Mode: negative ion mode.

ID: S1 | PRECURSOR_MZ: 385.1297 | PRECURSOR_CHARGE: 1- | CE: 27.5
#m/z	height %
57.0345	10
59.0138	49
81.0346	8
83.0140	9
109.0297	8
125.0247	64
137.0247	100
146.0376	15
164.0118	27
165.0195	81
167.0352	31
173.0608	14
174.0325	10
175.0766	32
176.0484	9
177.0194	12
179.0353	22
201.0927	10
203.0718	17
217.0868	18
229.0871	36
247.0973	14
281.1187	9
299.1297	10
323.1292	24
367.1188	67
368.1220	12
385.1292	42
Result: Likely formula C21H22O7 ([M-H]-, ion C21H21O7-).
Assigned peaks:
- 57.0345 = C3H5O-
- 59.0138 = C2H3O2-
- 81.0346 = C5H5O-
- 83.0140 = C4H3O2-
- 109.0297 = C6H5O2-
- 125.0247 = C6H5O3-
- 137.0247 = C7H5O3-
- 146.0376 = C9H6O2-•
- 165.0195 = C8H5O4-
- 167.0352 = C8H7O4-
- 173.0608 = C11H9O2-
- 174.0325 = C10H6O3-•
- 175.0766 = C11H11O2-
- 177.0194 = C9H5O4-
- 179.0353 = C9H7O4-
- 201.0927 = C13H13O2-
- 203.0718 = C12H11O3-
- 217.0868 = C13H13O3-
- 229.0871 = C14H13O3-
- 247.0973 = C14H15O4-
- 281.1187 = C18H17O3-
- 299.1297 = C18H19O4- (C3H2O3 lost)
- 323.1292 = C20H19O4- (CH2O3 lost)
- 367.1188 = C21H19O6- (H2O lost)
- 385.1292 = C21H21O7- (precursor)

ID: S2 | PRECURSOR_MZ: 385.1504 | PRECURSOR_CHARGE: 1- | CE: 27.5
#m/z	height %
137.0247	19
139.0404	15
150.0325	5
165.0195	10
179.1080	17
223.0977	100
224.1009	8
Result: Likely formula C18H26O9 ([M-H]-, ion C18H25O9-).
Assigned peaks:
- 137.0247 = C7H5O3-
- 139.0404 = C7H7O3-
- 165.0195 = C8H5O4-
- 179.1080 = C11H15O2-
- 223.0977 = C12H15O4-

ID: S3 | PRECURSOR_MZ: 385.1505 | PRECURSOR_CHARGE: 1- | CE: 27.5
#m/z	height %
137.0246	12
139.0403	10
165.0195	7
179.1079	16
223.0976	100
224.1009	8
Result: Likely formula C18H26O9 ([M-H]-, ion C18H25O9-).
Assigned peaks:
- 137.0246 = C7H5O3-
- 139.0403 = C7H7O3-
- 165.0195 = C8H5O4-
- 179.1079 = C11H15O2-
- 223.0976 = C12H15O4-

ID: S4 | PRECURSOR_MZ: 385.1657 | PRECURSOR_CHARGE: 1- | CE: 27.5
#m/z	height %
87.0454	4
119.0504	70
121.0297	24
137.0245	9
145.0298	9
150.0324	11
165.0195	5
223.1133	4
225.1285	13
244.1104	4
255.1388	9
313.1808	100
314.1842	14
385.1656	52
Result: Likely formula C22H26O6 ([M-H]-, ion C22H25O6-).
Assigned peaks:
- 87.0454 = C4H7O2-
- 119.0504 = C8H7O-
- 121.0297 = C7H5O2-
- 137.0245 = C7H5O3-
- 145.0298 = C9H5O2-
- 150.0324 = C8H6O3-•
- 165.0195 = C8H5O4-
- 223.1133 = C16H15O-
- 225.1285 = C16H17O-
- 255.1388 = C17H19O2-
- 313.1808 = C20H25O3- (C2O3 lost)
- 385.1656 = C22H25O6- (precursor)

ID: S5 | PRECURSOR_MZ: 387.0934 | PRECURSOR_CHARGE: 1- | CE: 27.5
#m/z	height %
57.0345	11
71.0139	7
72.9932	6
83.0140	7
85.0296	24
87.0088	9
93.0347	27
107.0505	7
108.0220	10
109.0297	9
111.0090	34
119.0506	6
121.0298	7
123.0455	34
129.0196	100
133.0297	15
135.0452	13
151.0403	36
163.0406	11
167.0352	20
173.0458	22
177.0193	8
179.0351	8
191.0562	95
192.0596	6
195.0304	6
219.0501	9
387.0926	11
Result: Likely formula C16H20O11 ([M-H]-, ion C16H19O11-).
Assigned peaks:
- 57.0345 = C3H5O-
- 71.0139 = C3H3O2-
- 72.9932 = C2HO3-
- 83.0140 = C4H3O2-
- 85.0296 = C4H5O2-
- 87.0088 = C3H3O3-
- 93.0347 = C6H5O-
- 107.0505 = C7H7O-
- 109.0297 = C6H5O2-
- 111.0090 = C5H3O3-
- 119.0506 = C8H7O-
- 121.0298 = C7H5O2-
- 123.0455 = C7H7O2-
- 129.0196 = C5H5O4-
- 133.0297 = C8H5O2-
- 135.0452 = C8H7O2-
- 151.0403 = C8H7O3-
- 163.0406 = C9H7O3-
- 167.0352 = C8H7O4-
- 173.0458 = C7H9O5-
- 177.0193 = C9H5O4-
- 179.0351 = C9H7O4-
- 191.0562 = C7H11O6-
- 195.0304 = C9H7O5-
- 387.0926 = C16H19O11- (precursor)

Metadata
Organism listed for the study: Hypericum longistylum
MS platform: Q Exactive
Dataset: Reference metabolome of Hypericum longistylum, several tissues, redundant spectra removed
